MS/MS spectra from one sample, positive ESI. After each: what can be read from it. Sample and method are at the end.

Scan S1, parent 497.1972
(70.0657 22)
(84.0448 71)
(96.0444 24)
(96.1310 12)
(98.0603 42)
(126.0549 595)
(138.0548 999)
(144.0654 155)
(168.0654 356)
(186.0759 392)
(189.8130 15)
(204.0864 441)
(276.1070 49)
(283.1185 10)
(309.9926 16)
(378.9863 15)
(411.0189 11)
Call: C19H32N2O13, seen as [M+H]+. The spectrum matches (NAG)(NAM)-None, CC(=O)NC1C(OC2C(CO)OC(O)C(NC(C)=O)C2OC(C)C(=O)O)OC(CO)C(O)C1O (MSI level 2). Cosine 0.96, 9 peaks. Retention time: 5.7 min.
Peak formulas, by exact mass: m/z 84.0448 C4H6NO+; m/z 98.0603 C5H8NO+; m/z 126.0549 C6H8NO2+; m/z 138.0548 C7H8NO2+; m/z 144.0654 C6H10NO3+; m/z 168.0654 C8H10NO3+; m/z 186.0759 C8H12NO4+; m/z 204.0864 C8H14NO5+ HexNAc oxonium; m/z 276.1070 C11H18NO7+

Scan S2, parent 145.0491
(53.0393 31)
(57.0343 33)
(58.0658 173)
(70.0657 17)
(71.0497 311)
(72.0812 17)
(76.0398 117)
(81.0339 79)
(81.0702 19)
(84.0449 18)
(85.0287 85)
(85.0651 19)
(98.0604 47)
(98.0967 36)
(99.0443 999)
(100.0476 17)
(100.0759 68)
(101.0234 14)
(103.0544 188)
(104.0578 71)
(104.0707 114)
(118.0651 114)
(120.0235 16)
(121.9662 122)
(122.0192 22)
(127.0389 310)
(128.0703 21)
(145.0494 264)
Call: Ion formula C6H9O4+; adduct and structure open. Another ion of the same compound would help confirm this. (p = 0.98). Retention time: 5.9 min.
Peak formulas, by exact mass: m/z 71.0497 C4H7O+ (C2H2O3 lost); m/z 81.0339 C5H5O+ (CH2O2 + H2O lost); m/z 85.0287 C4H5O2+ (C2H4O2 lost); m/z 99.0443 C5H7O2+ (CH2O2 lost); m/z 127.0389 C6H7O3+ (H2O lost); m/z 145.0494 C6H9O4+ (precursor)

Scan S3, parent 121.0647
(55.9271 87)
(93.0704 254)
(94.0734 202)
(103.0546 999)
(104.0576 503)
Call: Ion formula C8H9O+; adduct and structure open. (p = 1.00). Retention time: 5.8 min.
Peak formulas, by exact mass: m/z 93.0704 C7H9+ (CO lost); m/z 103.0546 C8H7+ (H2O lost)

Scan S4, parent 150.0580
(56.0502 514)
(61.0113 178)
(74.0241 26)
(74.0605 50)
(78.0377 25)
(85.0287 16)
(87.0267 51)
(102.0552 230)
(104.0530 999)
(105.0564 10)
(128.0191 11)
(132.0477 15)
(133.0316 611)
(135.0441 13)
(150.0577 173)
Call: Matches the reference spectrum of Methionine. Formula C5H11NO2S, ion [M+H]+, structure CSCCC(N)C(=O)O. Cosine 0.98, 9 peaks. Retention time: 7.1 min.
Peak formulas, by exact mass: m/z 56.0502 C3H6N+ (C2H6O2S lost); m/z 61.0113 C2H5S+ (C3H7NO2 lost); m/z 74.0241 C2H4NO2+ (C3H8S lost); m/z 74.0605 C3H8NO+ (C2H4OS lost); m/z 85.0287 C4H5O2+ (CH7NS lost); m/z 87.0267 C4H7S+ (CH5NO2 lost); m/z 102.0552 C4H8NO2+ (CH4S lost); m/z 104.0530 C4H10NS+ (CH2O2 lost); m/z 133.0316 C5H9O2S+ (NH3 lost); m/z 150.0577 C5H12NO2S+ (precursor)

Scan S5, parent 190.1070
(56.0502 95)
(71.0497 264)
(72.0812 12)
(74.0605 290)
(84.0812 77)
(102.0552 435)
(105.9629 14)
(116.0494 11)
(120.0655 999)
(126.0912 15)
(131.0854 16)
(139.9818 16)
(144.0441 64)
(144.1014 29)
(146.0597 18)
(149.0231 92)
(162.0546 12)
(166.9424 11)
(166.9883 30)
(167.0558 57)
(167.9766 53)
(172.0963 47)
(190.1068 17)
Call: Ion formula C8H16NO4+; adduct and structure open. Class: Carboxylic acids and derivatives. (p = 1.00). Retention time: 6.5 min.
Peak formulas, by exact mass: m/z 56.0502 C3H6N+; m/z 71.0497 C4H7O+; m/z 74.0605 C3H8NO+; m/z 84.0812 C5H10N+; m/z 102.0552 C4H8NO2+ (C4H8O2 lost); m/z 120.0655 C4H10NO3+ (C4H6O lost); m/z 172.0963 C8H14NO3+ (H2O lost); m/z 190.1068 C8H16NO4+ (precursor)

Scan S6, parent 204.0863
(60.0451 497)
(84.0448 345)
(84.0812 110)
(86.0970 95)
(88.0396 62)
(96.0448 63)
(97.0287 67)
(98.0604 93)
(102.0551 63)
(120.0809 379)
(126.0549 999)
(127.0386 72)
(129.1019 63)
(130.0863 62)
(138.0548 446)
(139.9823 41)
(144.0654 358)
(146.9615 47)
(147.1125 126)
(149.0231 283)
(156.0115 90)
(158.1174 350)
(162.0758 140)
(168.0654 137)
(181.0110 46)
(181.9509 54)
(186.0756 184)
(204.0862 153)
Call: Ion formula C8H14NO5+; adduct and structure open. (p = 1.00). Retention time: 6.0 min.
Peak formulas, by exact mass: m/z 60.0451 C2H6NO+; m/z 84.0448 C4H6NO+; m/z 84.0812 C5H10N+; m/z 86.0970 C5H12N+; m/z 88.0396 C3H6NO2+; m/z 96.0448 C5H6NO+; m/z 97.0287 C5H5O2+; m/z 98.0604 C5H8NO+; m/z 102.0551 C4H8NO2+; m/z 126.0549 C6H8NO2+ (C2H6O3 lost); m/z 127.0386 C6H7O3+ (C2H7NO2 lost); m/z 130.0863 C6H12NO2+ (C2H2O3 lost); m/z 138.0548 C7H8NO2+ (CH6O3 lost); m/z 144.0654 C6H10NO3+ (C2H4O2 lost); m/z 162.0758 C6H12NO4+ (C2H2O lost); m/z 168.0654 C8H10NO3+ (2 H2O lost); m/z 186.0756 C8H12NO4+ (H2O lost); m/z 204.0862 C8H14NO5+ (precursor)

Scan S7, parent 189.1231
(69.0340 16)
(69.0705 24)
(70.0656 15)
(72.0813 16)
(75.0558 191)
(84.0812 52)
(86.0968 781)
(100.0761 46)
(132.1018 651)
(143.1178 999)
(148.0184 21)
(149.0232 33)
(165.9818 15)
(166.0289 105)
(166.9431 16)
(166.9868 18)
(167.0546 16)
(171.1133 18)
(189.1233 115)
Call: C8H17N2O3+; most likely C8H16N2O3 as [M+H]+. No structure assigned. Class: Carboxylic acids and derivatives. (p = 0.95). Retention time: 6.0 min.
Peak formulas, by exact mass: m/z 75.0558 C2H7N2O+; m/z 84.0812 C5H10N+; m/z 86.0968 C5H12N+; m/z 100.0761 C5H10NO+ (C3H7NO2 lost); m/z 132.1018 C6H14NO2+ (C2H3NO lost); m/z 143.1178 C7H15N2O+ (CH2O2 lost); m/z 189.1233 C8H17N2O3+ (precursor)
Possible structures for C8H16N2O3 [M+H]+ (probability): Gly-Ile, CCC(C)C(NC(=O)CN)C(=O)O, p=0.15; Gly-Leu, CC(C)CC(NC(=O)CN)C(=O)O, p=0.12; none of these, p=0.73

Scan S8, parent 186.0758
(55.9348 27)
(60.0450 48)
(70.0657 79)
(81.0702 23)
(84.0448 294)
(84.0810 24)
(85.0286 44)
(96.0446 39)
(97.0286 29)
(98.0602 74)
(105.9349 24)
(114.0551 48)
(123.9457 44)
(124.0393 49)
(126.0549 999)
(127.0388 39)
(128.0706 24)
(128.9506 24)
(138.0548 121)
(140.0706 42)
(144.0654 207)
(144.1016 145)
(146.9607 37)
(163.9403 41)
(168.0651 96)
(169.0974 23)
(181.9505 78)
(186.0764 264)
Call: Ion formula C8H12NO4+; adduct and structure open. (p = 1.00). Retention time: 6.0 min.
Peak formulas, by exact mass: m/z 60.0450 C2H6NO+; m/z 70.0657 C4H8N+; m/z 84.0448 C4H6NO+; m/z 85.0286 C4H5O2+; m/z 98.0602 C5H8NO+ (C3H4O3 lost); m/z 114.0551 C5H8NO2+ (C3H4O2 lost); m/z 124.0393 C6H6NO2+ (C2H6O2 lost); m/z 126.0549 C6H8NO2+ (C2H4O2 lost); m/z 138.0548 C7H8NO2+ (CH4O2 lost); m/z 140.0706 C7H10NO2+ (CH2O2 lost); m/z 144.0654 C6H10NO3+ (C2H2O lost); m/z 168.0651 C8H10NO3+ (H2O lost); m/z 186.0764 C8H12NO4+ (precursor)

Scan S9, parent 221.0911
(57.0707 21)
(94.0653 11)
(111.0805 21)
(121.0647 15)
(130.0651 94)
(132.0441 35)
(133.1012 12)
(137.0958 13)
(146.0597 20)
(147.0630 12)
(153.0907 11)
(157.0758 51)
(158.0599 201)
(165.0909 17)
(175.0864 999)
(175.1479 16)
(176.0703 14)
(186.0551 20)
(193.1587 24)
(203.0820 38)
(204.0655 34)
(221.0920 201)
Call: C11H13N2O3+; most likely C11H12N2O3 as [M+H]+. No structure assigned. Class: Indoles and derivatives. (p = 0.96). Retention time: 6.8 min.
Peak formulas, by exact mass: m/z 130.0651 C9H8N+ (C2H5NO3 lost); m/z 157.0758 C10H9N2+ (CH2O2 + H2O lost); m/z 158.0599 C10H8NO+ (CH5NO2 lost); m/z 175.0864 C10H11N2O+ (CH2O2 lost); m/z 221.0920 C11H13N2O3+ (precursor)
Possible structures for C11H12N2O3 [M+H]+ (probability): Oxindolylalanine, NC(CC1C(=O)Nc2ccccc21)C(=O)O, p=0.38; O=C(O)C1CC2c3ccccc3NOC2N1, p=0.04; 2-(3-amino-2-oxo-3,4-dihydro-1H-quinolin-4-yl)acetic acid, NC1C(=O)Nc2ccccc2C1CC(=O)O, p=0.04; O=C(O)C1CC2(O)c3ccccc3NC2N1, p=0.03; none of these, p=0.51

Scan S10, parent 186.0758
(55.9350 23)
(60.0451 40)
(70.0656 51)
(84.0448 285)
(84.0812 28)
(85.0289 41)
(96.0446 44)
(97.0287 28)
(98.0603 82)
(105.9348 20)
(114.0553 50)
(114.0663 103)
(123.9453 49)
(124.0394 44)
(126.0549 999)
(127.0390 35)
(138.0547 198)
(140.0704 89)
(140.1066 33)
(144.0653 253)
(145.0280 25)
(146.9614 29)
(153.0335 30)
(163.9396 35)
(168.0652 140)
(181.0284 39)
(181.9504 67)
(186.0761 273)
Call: Ion formula C8H12NO4+; adduct and structure open. (p = 1.00). Retention time: 5.7 min.
Peak formulas, by exact mass: m/z 70.0656 C4H8N+; m/z 84.0448 C4H6NO+; m/z 85.0289 C4H5O2+; m/z 96.0446 C5H6NO+ (C3H6O3 lost); m/z 98.0603 C5H8NO+ (C3H4O3 lost); m/z 114.0553 C5H8NO2+ (C3H4O2 lost); m/z 124.0394 C6H6NO2+ (C2H6O2 lost); m/z 126.0549 C6H8NO2+ (C2H4O2 lost); m/z 138.0547 C7H8NO2+ (CH4O2 lost); m/z 140.0704 C7H10NO2+ (CH2O2 lost); m/z 144.0653 C6H10NO3+ (C2H2O lost); m/z 168.0652 C8H10NO3+ (H2O lost); m/z 186.0761 C8H12NO4+ (precursor)

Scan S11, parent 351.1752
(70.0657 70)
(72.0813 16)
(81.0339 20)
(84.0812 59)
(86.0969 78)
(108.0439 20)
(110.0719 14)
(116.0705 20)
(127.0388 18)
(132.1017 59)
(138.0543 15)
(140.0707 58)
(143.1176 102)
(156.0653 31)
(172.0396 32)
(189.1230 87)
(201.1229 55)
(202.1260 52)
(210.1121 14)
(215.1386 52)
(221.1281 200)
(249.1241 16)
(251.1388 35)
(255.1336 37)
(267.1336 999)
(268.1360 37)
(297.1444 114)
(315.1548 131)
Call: C14H27N2O8+; most likely C14H26N2O8 as [M+H]+. No structure assigned. (p = 0.95). Retention time: 6.0 min.
Peak formulas, by exact mass: m/z 70.0657 C4H8N+; m/z 84.0812 C5H10N+; m/z 86.0969 C5H12N+; m/z 132.1017 C6H14NO2+; m/z 140.0707 C7H10NO2+; m/z 143.1176 C7H15N2O+; m/z 189.1230 C8H17N2O3+; m/z 201.1229 C9H17N2O3+; m/z 215.1386 C10H19N2O3+; m/z 221.1281 C12H17N2O2+; m/z 267.1336 C13H19N2O4+ (CH8O4 lost); m/z 297.1444 C14H21N2O5+ (3 H2O lost); m/z 315.1548 C14H23N2O6+ (2 H2O lost)

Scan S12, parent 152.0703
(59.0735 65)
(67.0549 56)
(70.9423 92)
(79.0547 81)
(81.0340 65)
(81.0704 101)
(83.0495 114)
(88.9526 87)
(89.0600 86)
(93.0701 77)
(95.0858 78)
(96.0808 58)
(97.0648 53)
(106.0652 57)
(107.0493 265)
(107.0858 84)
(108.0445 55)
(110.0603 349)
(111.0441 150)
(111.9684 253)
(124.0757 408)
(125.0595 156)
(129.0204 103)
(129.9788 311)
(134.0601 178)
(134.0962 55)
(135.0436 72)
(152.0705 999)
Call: Ion formula C8H10NO2+; adduct and structure open. (p = 0.99). Retention time: 5.9 min.
Peak formulas, by exact mass: m/z 67.0549 C5H7+ (C3H3NO2 lost); m/z 79.0547 C6H7+ (C2H3NO2 lost); m/z 81.0340 C5H5O+ (C3H5NO lost); m/z 81.0704 C6H9+ (C2HNO2 lost); m/z 83.0495 C5H7O+ (C3H3NO lost); m/z 93.0701 C7H9+ (CHNO2 lost); m/z 96.0808 C6H10N+ (C2O2 lost); m/z 97.0648 C6H9O+ (C2HNO lost); m/z 106.0652 C7H8N+ (CH2O2 lost); m/z 107.0493 C7H7O+ (CH3NO lost); m/z 108.0445 C6H6NO+ (C2H4O lost); m/z 110.0603 C6H8NO+ (C2H2O lost); m/z 111.0441 C6H7O2+ (C2H3N lost); m/z 124.0757 C7H10NO+ (CO lost); m/z 125.0595 C7H9O2+ (HCN lost); m/z 134.0601 C8H8NO+ (H2O lost); m/z 135.0436 C8H7O2+ (NH3 lost); m/z 152.0705 C8H10NO2+ (precursor)

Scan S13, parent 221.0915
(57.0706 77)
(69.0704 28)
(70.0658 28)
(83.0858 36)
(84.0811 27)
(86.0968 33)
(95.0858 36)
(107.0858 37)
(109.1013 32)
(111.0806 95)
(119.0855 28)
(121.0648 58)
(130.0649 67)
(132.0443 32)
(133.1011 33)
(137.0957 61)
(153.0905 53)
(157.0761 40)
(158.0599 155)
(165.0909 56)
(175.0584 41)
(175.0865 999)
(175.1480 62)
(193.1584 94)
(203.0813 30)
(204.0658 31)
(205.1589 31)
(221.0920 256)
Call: Ion formula C11H13N2O3+; adduct and structure open. (p = 1.00). Retention time: 5.9 min.
Peak formulas, by exact mass: m/z 57.0706 C4H9+; m/z 111.0806 C7H11O+; m/z 121.0648 C8H9O+; m/z 130.0649 C9H8N+ (C2H5NO3 lost); m/z 137.0957 C9H13O+ (C2N2O2 lost); m/z 153.0905 C9H13O2+ (C2N2O lost); m/z 158.0599 C10H8NO+ (CH5NO2 lost); m/z 165.0909 C10H13O2+ (CN2O lost); m/z 175.0865 C10H11N2O+ (CH2O2 lost); m/z 221.0920 C11H13N2O3+ (precursor)

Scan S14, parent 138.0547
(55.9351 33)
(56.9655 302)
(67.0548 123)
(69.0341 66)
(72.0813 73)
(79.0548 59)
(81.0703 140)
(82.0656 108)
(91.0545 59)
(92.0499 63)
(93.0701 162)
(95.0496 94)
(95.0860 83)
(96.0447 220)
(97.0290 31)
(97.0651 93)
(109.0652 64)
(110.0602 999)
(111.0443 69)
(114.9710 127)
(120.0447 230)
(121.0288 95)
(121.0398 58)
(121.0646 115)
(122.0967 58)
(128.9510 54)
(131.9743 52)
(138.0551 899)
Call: Ion formula C7H8NO2+; adduct and structure open. (p = 0.98). Retention time: 6.7 min.
Peak formulas, by exact mass: m/z 67.0548 C5H7+ (C2HNO2 lost); m/z 69.0341 C4H5O+ (C3H3NO lost); m/z 79.0548 C6H7+ (CHNO2 lost); m/z 82.0656 C5H8N+ (C2O2 lost); m/z 92.0499 C6H6N+ (CH2O2 lost); m/z 95.0496 C6H7O+ (HNCO lost); m/z 96.0447 C5H6NO+ (C2H2O lost); m/z 110.0602 C6H8NO+ (CO lost); m/z 111.0443 C6H7O2+ (HCN lost); m/z 120.0447 C7H6NO+ (H2O lost); m/z 121.0288 C7H5O2+ (NH3 lost); m/z 138.0551 C7H8NO2+ (precursor)

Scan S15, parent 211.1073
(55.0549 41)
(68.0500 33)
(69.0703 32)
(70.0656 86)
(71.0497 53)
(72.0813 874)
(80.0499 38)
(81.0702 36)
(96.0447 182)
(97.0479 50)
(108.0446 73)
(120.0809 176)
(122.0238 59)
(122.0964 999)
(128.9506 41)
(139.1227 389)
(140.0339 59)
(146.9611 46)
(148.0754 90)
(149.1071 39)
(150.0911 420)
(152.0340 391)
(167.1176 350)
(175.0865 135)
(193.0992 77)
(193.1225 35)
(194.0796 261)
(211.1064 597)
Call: C10H15N2O3+; most likely C10H14N2O3 as [M+H]+. No structure assigned. (p = 0.91). Retention time: 6.9 min.
Peak formulas, by exact mass: m/z 55.0549 C4H7+; m/z 70.0656 C4H8N+; m/z 71.0497 C4H7O+; m/z 72.0813 C4H10N+; m/z 96.0447 C5H6NO+; m/z 108.0446 C6H6NO+; m/z 120.0809 C8H10N+ (C2H5NO3 lost); m/z 122.0238 C6H4NO2+ (C4H11NO lost); m/z 122.0964 C8H12N+ (C2H3NO3 lost); m/z 139.1227 C8H15N2+ (C2O3 lost); m/z 140.0339 C6H6NO3+ (C4H9N lost); m/z 148.0754 C9H10NO+ (CH5NO2 lost); m/z 150.0911 C9H12NO+ (CH3NO2 lost); m/z 152.0340 C7H6NO3+ (C3H9N lost); m/z 167.1176 C9H15N2O+ (CO2 lost); m/z 175.0865 C10H11N2O+ (2 H2O lost); m/z 211.1064 C10H15N2O3+ (precursor)
Possible structures for C10H14N2O3 [M+H]+ (probability): NCCCCn1c(C=O)ccc1C(=O)O (in silico), p=0.12; none of these, p=0.88

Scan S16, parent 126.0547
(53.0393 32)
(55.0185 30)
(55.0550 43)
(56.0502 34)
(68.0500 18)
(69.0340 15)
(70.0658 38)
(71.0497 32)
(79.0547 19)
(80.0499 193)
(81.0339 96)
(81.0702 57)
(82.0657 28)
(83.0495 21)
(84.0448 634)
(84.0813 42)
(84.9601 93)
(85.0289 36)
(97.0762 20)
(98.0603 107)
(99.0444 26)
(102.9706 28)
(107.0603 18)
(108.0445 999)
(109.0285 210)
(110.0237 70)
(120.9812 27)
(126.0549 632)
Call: Ion formula C6H8NO2+; adduct and structure open. May be an in-source fragment. (p = 1.00). Retention time: 5.9 min.
Peak formulas, by exact mass: m/z 55.0550 C4H7+ (C2HNO2 lost); m/z 80.0499 C5H6N+ (CH2O2 lost); m/z 81.0339 C5H5O+ (CH3NO lost); m/z 84.0448 C4H6NO+ (C2H2O lost); m/z 98.0603 C5H8NO+ (CO lost); m/z 108.0445 C6H6NO+ (H2O lost); m/z 109.0285 C6H5O2+ (NH3 lost); m/z 110.0237 C5H4NO2+ (CH4 lost); m/z 126.0549 C6H8NO2+ (precursor)

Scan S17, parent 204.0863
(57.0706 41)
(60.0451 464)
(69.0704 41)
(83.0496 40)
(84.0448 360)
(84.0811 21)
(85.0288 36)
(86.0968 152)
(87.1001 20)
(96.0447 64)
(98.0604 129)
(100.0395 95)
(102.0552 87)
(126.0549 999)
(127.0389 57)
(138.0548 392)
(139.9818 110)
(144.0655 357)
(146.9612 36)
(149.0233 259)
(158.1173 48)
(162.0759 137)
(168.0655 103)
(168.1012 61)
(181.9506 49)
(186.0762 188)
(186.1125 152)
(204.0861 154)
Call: Ion formula C8H14NO5+; adduct and structure open. (p = 1.00). Retention time: 6.5 min.
Peak formulas, by exact mass: m/z 57.0706 C4H9+; m/z 60.0451 C2H6NO+; m/z 69.0704 C5H9+; m/z 84.0448 C4H6NO+; m/z 86.0968 C5H12N+; m/z 96.0447 C5H6NO+; m/z 98.0604 C5H8NO+; m/z 100.0395 C4H6NO2+; m/z 102.0552 C4H8NO2+; m/z 126.0549 C6H8NO2+ (C2H6O3 lost); m/z 127.0389 C6H7O3+ (C2H7NO2 lost); m/z 138.0548 C7H8NO2+ (CH6O3 lost); m/z 144.0655 C6H10NO3+ (C2H4O2 lost); m/z 162.0759 C6H12NO4+ (C2H2O lost); m/z 168.0655 C8H10NO3+ (2 H2O lost); m/z 186.0762 C8H12NO4+ (H2O lost); m/z 204.0861 C8H14NO5+ (precursor)

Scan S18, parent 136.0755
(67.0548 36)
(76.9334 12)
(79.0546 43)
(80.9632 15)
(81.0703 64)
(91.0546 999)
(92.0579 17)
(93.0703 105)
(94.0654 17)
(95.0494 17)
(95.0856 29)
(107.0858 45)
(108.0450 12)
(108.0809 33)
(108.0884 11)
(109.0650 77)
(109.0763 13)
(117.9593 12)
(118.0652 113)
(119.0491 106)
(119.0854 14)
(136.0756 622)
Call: Ion formula C8H10NO+; adduct and structure open. (p = 1.00). Retention time: 6.1 min.
Peak formulas, by exact mass: m/z 79.0546 C6H7+ (C2H3NO lost); m/z 81.0703 C6H9+ (C2HNO lost); m/z 91.0546 C7H7+ (CH3NO lost); m/z 93.0703 C7H9+ (HNCO lost); m/z 109.0650 C7H9O+ (HCN lost); m/z 118.0652 C8H8N+ (H2O lost); m/z 119.0491 C8H7O+ (NH3 lost); m/z 136.0756 C8H10NO+ (precursor)

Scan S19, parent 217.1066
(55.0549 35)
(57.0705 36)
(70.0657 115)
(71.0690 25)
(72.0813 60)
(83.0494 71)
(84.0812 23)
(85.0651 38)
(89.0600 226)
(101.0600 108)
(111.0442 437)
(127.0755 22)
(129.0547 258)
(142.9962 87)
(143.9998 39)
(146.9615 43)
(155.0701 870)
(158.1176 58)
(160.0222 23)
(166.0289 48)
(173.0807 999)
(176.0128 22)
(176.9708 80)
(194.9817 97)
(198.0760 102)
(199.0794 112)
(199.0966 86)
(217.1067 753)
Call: Formula only (level 4): C10H16O5, [M+H]+. Retention time: 6.4 min.
Peak formulas, by exact mass: m/z 83.0494 C5H7O+; m/z 89.0600 C4H9O2+; m/z 101.0600 C5H9O2+; m/z 111.0442 C6H7O2+; m/z 129.0547 C6H9O3+ (C4H8O2 lost); m/z 155.0701 C8H11O3+ (C2H6O2 lost); m/z 173.0807 C8H13O4+ (C2H4O lost); m/z 199.0966 C10H15O4+ (H2O lost); m/z 217.1067 C10H17O5+ (precursor)

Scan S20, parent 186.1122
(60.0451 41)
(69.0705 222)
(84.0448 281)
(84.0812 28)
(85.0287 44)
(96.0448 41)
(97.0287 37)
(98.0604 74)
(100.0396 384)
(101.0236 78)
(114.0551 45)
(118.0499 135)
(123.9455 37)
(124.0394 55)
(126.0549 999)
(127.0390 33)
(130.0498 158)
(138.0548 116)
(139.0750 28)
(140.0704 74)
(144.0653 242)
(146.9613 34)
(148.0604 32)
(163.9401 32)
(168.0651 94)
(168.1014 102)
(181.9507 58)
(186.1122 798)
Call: Ion formula C9H16NO3+; adduct and structure open. (p = 1.00). Retention time: 6.3 min.
Peak formulas, by exact mass: m/z 60.0451 C2H6NO+; m/z 69.0705 C5H9+; m/z 84.0448 C4H6NO+; m/z 85.0287 C4H5O2+; m/z 96.0448 C5H6NO+ (C4H10O2 lost); m/z 98.0604 C5H8NO+ (C4H8O2 lost); m/z 100.0396 C4H6NO2+ (C5H10O lost); m/z 101.0236 C4H5O3+ (C5H11N lost); m/z 114.0551 C5H8NO2+ (C4H8O lost); m/z 118.0499 C4H8NO3+ (C5H8 lost); m/z 124.0394 C6H6NO2+ (C3H10O lost); m/z 126.0549 C6H8NO2+ (C3H8O lost); m/z 130.0498 C5H8NO3+ (C4H8 lost); m/z 138.0548 C7H8NO2+ (C2H8O lost); m/z 140.0704 C7H10NO2+ (C2H6O lost); m/z 144.0653 C6H10NO3+ (C3H6 lost); m/z 168.1014 C9H14NO2+ (H2O lost); m/z 186.1122 C9H16NO3+ (precursor)

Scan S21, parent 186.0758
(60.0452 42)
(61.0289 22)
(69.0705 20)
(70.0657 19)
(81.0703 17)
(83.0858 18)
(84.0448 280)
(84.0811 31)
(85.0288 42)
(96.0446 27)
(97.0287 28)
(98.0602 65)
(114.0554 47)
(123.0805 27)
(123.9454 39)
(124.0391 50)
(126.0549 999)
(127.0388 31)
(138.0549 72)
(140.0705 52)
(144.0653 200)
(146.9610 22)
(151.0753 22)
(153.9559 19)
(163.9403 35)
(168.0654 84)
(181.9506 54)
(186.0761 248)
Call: Ion formula C8H12NO4+; adduct and structure open. (p = 1.00). Retention time: 7.1 min.
Peak formulas, by exact mass: m/z 60.0452 C2H6NO+; m/z 84.0448 C4H6NO+; m/z 85.0288 C4H5O2+; m/z 98.0602 C5H8NO+ (C3H4O3 lost); m/z 114.0554 C5H8NO2+ (C3H4O2 lost); m/z 124.0391 C6H6NO2+ (C2H6O2 lost); m/z 126.0549 C6H8NO2+ (C2H4O2 lost); m/z 138.0549 C7H8NO2+ (CH4O2 lost); m/z 140.0705 C7H10NO2+ (CH2O2 lost); m/z 144.0653 C6H10NO3+ (C2H2O lost); m/z 168.0654 C8H10NO3+ (H2O lost); m/z 186.0761 C8H12NO4+ (precursor)
Possible structures (probability): CC(=O)NC1C2OCC(O2)C(O)C1O as [M+H-H2O]+, p=0.06; N-acetylglucosamine, CC(=O)NC1C(O)OC(CO)C(O)C1O as [M+H-2H2O]+, p=0.05; CC(=O)NC1=CC(O)C(CO)OC1O as [M+H-H2O]+, p=0.03; none of these, p=0.86

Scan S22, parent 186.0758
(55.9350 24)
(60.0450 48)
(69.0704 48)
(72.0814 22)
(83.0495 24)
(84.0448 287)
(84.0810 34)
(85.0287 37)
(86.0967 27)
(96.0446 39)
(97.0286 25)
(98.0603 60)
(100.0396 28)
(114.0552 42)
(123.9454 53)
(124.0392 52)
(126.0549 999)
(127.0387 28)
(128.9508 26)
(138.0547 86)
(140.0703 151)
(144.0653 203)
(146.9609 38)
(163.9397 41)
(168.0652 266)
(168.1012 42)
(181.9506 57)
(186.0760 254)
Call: Ion formula C8H12NO4+; adduct and structure open. (p = 1.00). Retention time: 6.4 min.
Peak formulas, by exact mass: m/z 60.0450 C2H6NO+; m/z 69.0704 C5H9+; m/z 84.0448 C4H6NO+; m/z 98.0603 C5H8NO+ (C3H4O3 lost); m/z 114.0552 C5H8NO2+ (C3H4O2 lost); m/z 124.0392 C6H6NO2+ (C2H6O2 lost); m/z 126.0549 C6H8NO2+ (C2H4O2 lost); m/z 138.0547 C7H8NO2+ (CH4O2 lost); m/z 140.0703 C7H10NO2+ (CH2O2 lost); m/z 144.0653 C6H10NO3+ (C2H2O lost); m/z 168.0652 C8H10NO3+ (H2O lost); m/z 186.0760 C8H12NO4+ (precursor)

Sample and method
Species: Mus musculus
Treatment: high-fat diet
Title: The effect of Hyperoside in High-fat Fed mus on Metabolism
